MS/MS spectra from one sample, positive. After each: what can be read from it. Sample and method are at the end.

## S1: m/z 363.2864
91.0537; 20 C7H7+
93.0694; 61 C7H9+
95.0851; 90 C7H11+
97.1007; 11 C7H13+
105.0692; 19 C8H9+
107.0849; 40 C8H11+
109.1006; 44 C8H13+
119.0849; 20 C9H11+
121.1004; 42 C9H13+
123.1160; 16 C9H15+
131.0845; 16 C10H11+
133.1002; 17 C10H13+
135.1158; 23 C10H15+
145.1000; 13 C11H13+
147.1162; 11 C11H15+
149.0222; 14
163.1471; 16 C12H19+
363.2868; 100 C23H39O3+ (precursor)
Assignment: Lipid MG 20:3 (C23H40O4, [M+H-H2O]+); chains and positions are not fixed. Confidence 0.93. Observed at 38.0 min.

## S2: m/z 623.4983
91.0537; 65 C7H7+
93.0694; 49 C7H9+
95.0850; 86 C7H11+
97.1006; 22 C7H13+
105.0693; 49 C8H9+
107.0849; 25 C8H11+
109.1005; 55 C8H13+
117.0692; 45 C9H9+
119.0849; 47 C9H11+
121.1004; 22 C9H13+
123.1160; 23 C9H15+
129.0691; 21 C10H9+
131.0847; 60 C10H11+
133.1003; 32 C10H13+
143.0847; 19 C11H11+
145.1002; 36 C11H13+
159.1156; 27 C12H15+
623.4988; 100 C41H67O4+ (precursor)
Assignment: Ion C41H67O4+, likely [M+H-H2O]+ of C41H68O5; structure open. Class: Glycerolipids. Confidence 0.96. Observed at 41.3 min.

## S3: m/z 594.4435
104.1065; 51 C5H14NO+
184.0720; 100 C5H15NO4P+
576.4348; 11 C31H63NO6P+ (loss of H2O)
594.4454; 18 C31H65NO7P+ (precursor)
Assignment: Fragments are those of a lysophosphatidylcholine. Mass fits LPC 23:0, C31H64NO7P, as [M+H]+. Observed at 40.7 min.

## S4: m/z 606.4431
104.1065; 51 C5H14NO+
184.0721; 100 C5H15NO4P+
588.4344; 10 C32H63NO6P+ (loss of H2O)
606.4457; 17 C32H65NO7P+ (precursor)
Assignment: lysophosphatidylcholine; LPC 24:1; C32H64NO7P; [M+H]+. Observed at 38.1 min.

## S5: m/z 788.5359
184.0408; 100
185.0620; 10
269.2665; 5
599.5225; 63 C36H71O6+ (loss of C6H8NO4P)
602.4677; 9
603.5303; 68 C39H71O4+ (loss of C3H8NO6P)
616.6547; 9
634.6846; 7
647.6461; 4
690.4270; 7 C35H65NO10P+ (loss of C7H14)
729.2620; 8
752.5774; 12
753.5476; 23
754.3024; 8
769.3389; 7
769.9690; 14
770.8818; 32
771.5037; 48
Assignment: PS 36:2, C42H78NO10P, [M+H]+; phosphatidylserine by its class-specific fragments. Observed at 43.9 min.

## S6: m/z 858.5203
91.0537; 21 C7H7+
93.0692; 22 C7H9+
95.0851; 14 C7H11+
105.0691; 10 C8H9+
107.0847; 16 C8H11+
109.1002; 7 C8H13+
117.0689; 12 C9H9+
119.0848; 15 C9H11+
121.1003; 16 C9H13+
131.0847; 15 C10H11+
133.1002; 14 C10H13+
135.1162; 9 C10H15+
145.0998; 10 C11H13+
159.1158; 9 C12H15+
163.1471; 8 C12H19+
184.0718; 100
363.2853; 8
673.5124; 69
Assignment: Level 3: PS 42:9 | C48H76NO10P | [M+H]+. Observed at 39.9 min.

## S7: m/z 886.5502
184.0706; 9
528.4179; 9 C37H54NO+
588.3389; 9
624.6526; 10
626.5674; 23
663.6211; 8
698.0403; 9
701.5454; 52
745.7145; 10
788.5884; 14
826.5110; 19 C48H75O9P+•
827.5928; 11
828.6006; 9
841.5687; 8
850.5481; 100
855.1355; 14
868.6350; 47
869.5413; 20
Assignment: Lipid: PS 44:9 (C50H80NO10P, [M+H]+). Observed at 37.5 min.

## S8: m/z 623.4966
91.0536; 69 C7H7+
93.0694; 65 C7H9+
95.0850; 93 C7H11+
105.0692; 50 C8H9+
107.0848; 41 C8H11+
109.1005; 51 C8H13+
119.0848; 66 C9H11+
121.1003; 70 C9H13+
123.1159; 34 C9H15+
131.0847; 40 C10H11+
133.1002; 59 C10H13+
135.1158; 43 C10H15+
147.1156; 32 C11H15+
161.1312; 25 C12H17+
184.0719; 51 C9H12O4+•
203.1776; 28 C15H23+
337.2710; 83 C21H37O3+
623.4982; 100 C41H67O4+ (precursor)
Assignment: Formula only (level 4): ion C41H67O4+; adduct uncertain. Observed at 37.2 min.

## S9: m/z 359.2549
91.0537; 18 C7H7+
93.0693; 20 C7H9+
95.0850; 18 C7H11+
105.0692; 14 C8H9+
107.0848; 15 C8H11+
117.0692; 13 C9H9+
119.0848; 22 C9H11+
121.1004; 13 C9H13+
129.0537; 20 C6H9O3+
131.0847; 20 C10H11+
133.1002; 15 C10H13+
135.1159; 9 C10H15+
145.1001; 14 C11H13+
159.1154; 12 C12H15+
201.1621; 11 C15H21+ (loss of C8H14O3)
267.2088; 13 C20H27+ (loss of C3H8O3)
285.2193; 9 C20H29O+ (loss of C3H6O2)
359.2575; 100 C23H35O3+ (precursor)
Assignment: Ion formula C23H35O3+; adduct and structure open. Confidence 1.00. Observed at 36.4 min.

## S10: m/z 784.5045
91.0537; 6 C7H7+
93.0691; 5 C7H9+
95.0848; 9 C7H11+
105.0690; 4 C8H9+
107.0848; 4
109.1003; 7 C8H13+
119.0847; 8 C9H11+
121.1004; 5 C9H13+
123.1157; 4
131.0847; 4
133.1002; 6 C10H13+
184.0717; 100
203.1780; 10 C15H23+
239.2355; 6 C16H31O+
313.2711; 60 C19H37O3+
367.2817; 4
374.2655; 6 C23H36NO3+
599.4972; 47 C39H67O4+ (loss of C3H8NO6P)
Assignment: phosphatidylserine; PS 36:4; C42H74NO10P; [M+H]+. Observed at 43.3 min.

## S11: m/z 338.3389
95.0850; 15 C7H11+
97.1006; 23 C7H13+
100.0751; 9 C5H10NO+
109.1006; 16 C8H13+
111.0798; 8 C7H11O+
111.1162; 16 C8H15+
114.0907; 16 C6H12NO+
121.1004; 12 C9H13+
123.1160; 9 C9H15+
128.1061; 12 C7H14NO+
135.1159; 17 C10H15+
139.1107; 8 C9H15O+ (loss of C13H29N)
142.1217; 10 C8H16NO+ (loss of C14H28)
149.1314; 16 C11H17+ (loss of C11H27NO)
163.1470; 10 C12H19+ (loss of C10H25NO)
303.3026; 40 C22H39+ (loss of H2O + NH3)
321.3128; 38 C22H41O+ (loss of NH3)
338.3395; 100 C22H44NO+ (precursor)
Assignment: Ion C22H44NO+, likely [M+H]+ of C22H43NO; structure open. Class: Fatty Acyls. Confidence 0.97. Observed at 37.0 min.

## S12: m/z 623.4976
91.0536; 76 C7H7+
93.0692; 59 C7H9+
95.0849; 100 C7H11+
105.0692; 50 C8H9+
107.0847; 40 C8H11+
109.1005; 58 C8H13+
117.0692; 36 C9H9+
119.0846; 65 C9H11+
121.1003; 71 C9H13+
123.1160; 37 C9H15+
131.0846; 51 C10H11+
133.1001; 39 C10H13+
135.1158; 52 C10H15+
145.0999; 25 C11H13+
147.1156; 25 C11H15+
149.1311; 23 C11H17+
337.2710; 45 C21H37O3+
623.4983; 67 C41H67O4+ (precursor)
Assignment: Ion C41H67O4+, likely [M+H-H2O]+ of C41H68O5; structure open. Class: Glycerolipids. Confidence 0.92. Observed at 39.3 min.

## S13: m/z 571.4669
91.0536; 50 C7H7+
93.0693; 27 C7H9+
95.0849; 76 C7H11+
97.1008; 16 C7H13+
105.0692; 53 C8H9+
107.0847; 19 C8H11+
109.1004; 43 C8H13+
117.0688; 14 C9H9+
119.0847; 45 C9H11+
121.1002; 18 C9H13+
123.1161; 17 C9H15+
133.1001; 31 C10H13+
147.1156; 15 C11H15+
161.1311; 19 C12H17+
203.1777; 23 C15H23+
211.2043; 19 C14H27O+
285.2399; 100 C17H33O3+
571.4667; 39 C37H63O4+ (precursor)
Assignment: Ion formula C37H63O4+; adduct and structure open. Class: Glycerolipids. Confidence 0.98. Observed at 36.1 min.

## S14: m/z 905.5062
203.0512; 3
265.0067; 4 C6H11NaO8P+
283.0169; 100 C6H13NaO9P+
623.4990; 16
645.4806; 21
Assignment: Lipid PI 38:6 (C47H79O13P, [M+Na]+); chains and positions are not fixed. Confidence 0.98. Observed at 40.2 min.

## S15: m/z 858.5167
91.0536; 9 C7H7+
93.0693; 11 C7H9+
95.0848; 6 C7H11+
105.0691; 7 C8H9+
107.0847; 7 C8H11+
109.1001; 4 C8H13+
119.0849; 9 C9H11+
121.1005; 4 C9H13+
131.0846; 8 C10H11+
133.1003; 7 C10H13+
184.0719; 100
203.1784; 10 C15H23+
207.9969; 11
283.0166; 32
387.2867; 11 C25H39O3+
576.5034; 8
673.5120; 30
784.4238; 11 C44H65O10P+•
Assignment: [M+H]+ of PS 42:9, C48H76NO10P (rule-based lipid annotation). Observed at 41.2 min.

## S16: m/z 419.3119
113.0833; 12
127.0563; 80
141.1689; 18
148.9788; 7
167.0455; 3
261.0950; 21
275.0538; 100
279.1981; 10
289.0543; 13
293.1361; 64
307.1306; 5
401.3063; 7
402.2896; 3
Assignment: Unassigned. Observed at 36.1 min.

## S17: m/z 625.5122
91.0537; 54 C7H7+
93.0693; 48 C7H9+
95.0850; 97 C7H11+
97.1006; 24 C7H13+
105.0693; 46 C8H9+
107.0849; 30 C8H11+
109.1005; 54 C8H13+
117.0692; 31 C9H9+
119.0848; 55 C9H11+
121.1004; 31 C9H13+
123.1160; 24 C9H15+
131.0847; 49 C10H11+
133.1003; 34 C10H13+
135.1158; 25 C10H15+
145.1002; 25 C11H13+
147.1156; 20 C11H15+
339.2867; 58 C21H39O3+
625.5140; 100 C41H69O4+ (precursor)
Assignment: Ion formula C41H69O4+; adduct and structure open. Class: Glycerolipids. Confidence 0.98. Observed at 43.7 min.

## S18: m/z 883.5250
157.1000; 6 C12H13+
171.1171; 6
185.1315; 6 C14H17+
197.1302; 9
211.1471; 5 C16H19+
213.1622; 11 C16H21+
225.1604; 6 C10H26O3P+
269.2248; 17 C20H29+
283.2398; 10 C21H31+
293.2236; 29 C22H29+
311.2342; 57 C22H31O+
313.2713; 100 C19H37O3+
367.2592; 91
385.2687; 13 C18H42O6P+
623.4973; 54
641.5087; 7
645.3010; 9 C31H50O12P+
745.8716; 5
Assignment: Lipid PI 38:6 (C47H79O13P, [M+H]+); chains and positions are not fixed. Confidence 0.95. Observed at 41.0 min.

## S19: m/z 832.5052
91.0537; 29 C7H7+
93.0694; 28 C7H9+
95.0850; 31 C7H11+
105.0692; 23 C8H9+
107.0846; 18 C8H11+
109.1005; 13 C8H13+
117.0692; 14 C9H9+
119.0849; 36 C9H11+
121.1005; 26 C9H13+
131.0848; 25 C10H11+
133.1005; 24 C10H13+
161.1318; 11 C12H17+
171.1158; 11 C13H15+
184.0719; 73
203.1781; 29 C15H23+
269.2235; 13 C20H29+
361.2712; 48 C23H37O3+
647.4971; 100
Assignment: PS 40:8, C46H74NO10P, [M+H]+; phosphatidylserine by its class-specific fragments. Observed at 37.8 min.

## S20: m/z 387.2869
91.0537; 14 C7H7+
93.0693; 16 C7H9+
95.0850; 15 C7H11+
105.0692; 13 C8H9+
107.0849; 11 C8H11+
109.1005; 6 C8H13+
117.0691; 7 C9H9+
119.0849; 13 C9H11+
121.1004; 11 C9H13+
129.0690; 4 C10H9+
131.0848; 10 C10H11+
133.1003; 12 C10H13+
135.1158; 4 C10H15+
143.0848; 4 C11H11+
145.1001; 8 C11H13+
147.1159; 6 C11H15+
159.1157; 5 C12H15+
387.2871; 100 C25H39O3+ (precursor)
Assignment: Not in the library, but it fragments like *OCC1CO1 with * = one 20:4 acyl chain offset by +26.0157 = +C2H2. Formula C25H38O3, [M+H]+. Reads as C2H2 more (two carbons and a double bond). Treat the relationship as a lead only. Observed at 37.4 min.

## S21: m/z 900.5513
286.9802; 13
339.3918; 13
385.2897; 15
523.5187; 19 C38H67+
528.5486; 14 C37H70N+
548.4817; 21
571.2991; 19 C29H48O9P+
623.5876; 65
640.5429; 44 C45H70NO+
643.1035; 15
659.4696; 15 C36H67O10+
706.5846; 100 C43H81NO4P+ (loss of C4H2O9)
805.0360; 19
813.4346; 18
840.8572; 41
841.5234; 14
882.6616; 23
883.5250; 46 C47H80O13P+ (loss of NH3)
Assignment: Ion formula C47H83NO13P+; adduct and structure open. Another ion of the same compound would help confirm this. Confidence 0.94. Observed at 41.0 min.

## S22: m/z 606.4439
104.1065; 55 C5H14NO+
184.0720; 100 C5H15NO4P+
588.4343; 12 C32H63NO6P+ (loss of H2O)
606.4454; 19 C32H65NO7P+ (precursor)
Assignment: Fragments are those of a lysophosphatidylcholine. Mass fits LPC 24:1, C32H64NO7P, as [M+H]+. Observed at 37.0 min.

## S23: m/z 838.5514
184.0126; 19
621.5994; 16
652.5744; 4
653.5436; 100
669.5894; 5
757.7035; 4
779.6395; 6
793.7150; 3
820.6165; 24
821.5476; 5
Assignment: Fragments are those of a phosphatidylserine. Mass fits PS 40:5, C46H80NO10P, as [M+H]+. Observed at 40.2 min.

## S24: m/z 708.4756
184.0720; 100 C5H15NO4P+
185.0755; 25
186.0764; 10
262.2509; 6 C18H32N+
523.4689; 18 C33H63O4+ (loss of C3H8NO6P)
Assignment: Lipid PS 30:0 (C36H70NO10P, [M+H]+); chains and positions are not fixed. Confidence 0.92. Observed at 41.0 min.

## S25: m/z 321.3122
95.0850; 11 C7H11+
97.0643; 2 C6H9O+
97.1006; 13 C7H13+
109.1005; 10 C8H13+
111.0798; 2 C7H11O+
111.1162; 9 C8H15+
121.1004; 5 C9H13+
123.1161; 7 C9H15+ (loss of C13H26O)
125.0951; 2 C8H13O+ (loss of C14H28)
125.1316; 3 C9H17+ (loss of C13H24O)
135.1159; 6 C10H15+ (loss of C12H26O)
137.1315; 3 C10H17+ (loss of C12H24O)
149.1314; 5 C11H17+ (loss of C11H24O)
151.1471; 2 C11H19+ (loss of C11H22O)
163.1470; 3 C12H19+ (loss of C10H22O)
177.1625; 2 C13H21+ (loss of C9H20O)
303.3026; 20 C22H39+ (loss of H2O)
321.3128; 100 C22H41O+ (precursor)
Assignment: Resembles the [M+H-H2O]+ spectrum of Lactobacillic acid (CCCCCCC1CC1CCCCCCCCCC(=O)O, m/z 279.2682); the precursor differs by +C3H6. Ion formula C22H41O+. Observed at 36.6 min.

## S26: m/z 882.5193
91.0537; 24 C7H7+
93.0693; 14 C7H9+
95.0849; 11 C7H11+
105.0693; 16 C8H9+
107.0846; 10 C8H11+
109.1006; 8 C8H13+
117.0690; 14 C9H9+
119.0847; 19 C9H11+
121.1005; 11 C9H13+
131.0847; 22 C10H11+
133.1004; 9 C10H13+
145.1003; 10 C11H13+
159.1158; 9 C12H15+
184.0718; 35
283.0167; 100
284.0201; 20
600.5032; 19
697.5131; 58
Assignment: PS 44:11, C50H76NO10P, [M+H]+; phosphatidylserine by its class-specific fragments. Observed at 37.7 min.

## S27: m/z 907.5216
265.0068; 4
283.0167; 100 C6H13NaO9P+
339.2865; 5 C21H39O3+
625.5139; 12
647.4955; 13
Assignment: Ion C47H81NaO13P+, likely [M+Na]+ of C47H81O13P; structure open. Class: Glycerophospholipids. Confidence 0.98. Observed at 42.6 min.

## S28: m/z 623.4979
91.0537; 69 C7H7+
93.0694; 58 C7H9+
95.0850; 95 C7H11+
105.0692; 50 C8H9+
107.0849; 43 C8H11+
109.1005; 52 C8H13+
117.0692; 22 C9H9+
119.0848; 74 C9H11+
121.1004; 55 C9H13+
123.1158; 30 C9H15+
131.0845; 40 C10H11+
133.1002; 60 C10H13+
135.1159; 31 C10H15+
147.1157; 28 C11H15+
203.1778; 34 C15H23+
337.2713; 100 C21H37O3+
339.2859; 21 C21H39O3+
623.4997; 62 C41H67O4+ (precursor)
Assignment: Ion C41H67O4+, likely [M+H-H2O]+ of C41H68O5; structure open. Class: Glycerolipids. Confidence 0.93. Observed at 38.2 min.

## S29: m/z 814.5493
184.0200; 100
184.9852; 9
597.4783; 18
629.5479; 43 C41H73O4+ (loss of C3H8NO6P)
673.5712; 4 C43H77O5+ (loss of CH4NO5P)
796.1184; 5
796.7488; 30
Assignment: Lipid: PS 38:3 (C44H80NO10P, [M+H]+). Observed at 41.6 min.

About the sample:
Species: Mus musculus
Study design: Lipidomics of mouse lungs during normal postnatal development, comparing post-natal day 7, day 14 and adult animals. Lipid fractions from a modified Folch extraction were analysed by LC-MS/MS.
This injection: method: LC-MS/MS lipidomics, HSS T3 column, Velos Orbitrap, positive mode; material: lung; strain: C57BL/6J
Project: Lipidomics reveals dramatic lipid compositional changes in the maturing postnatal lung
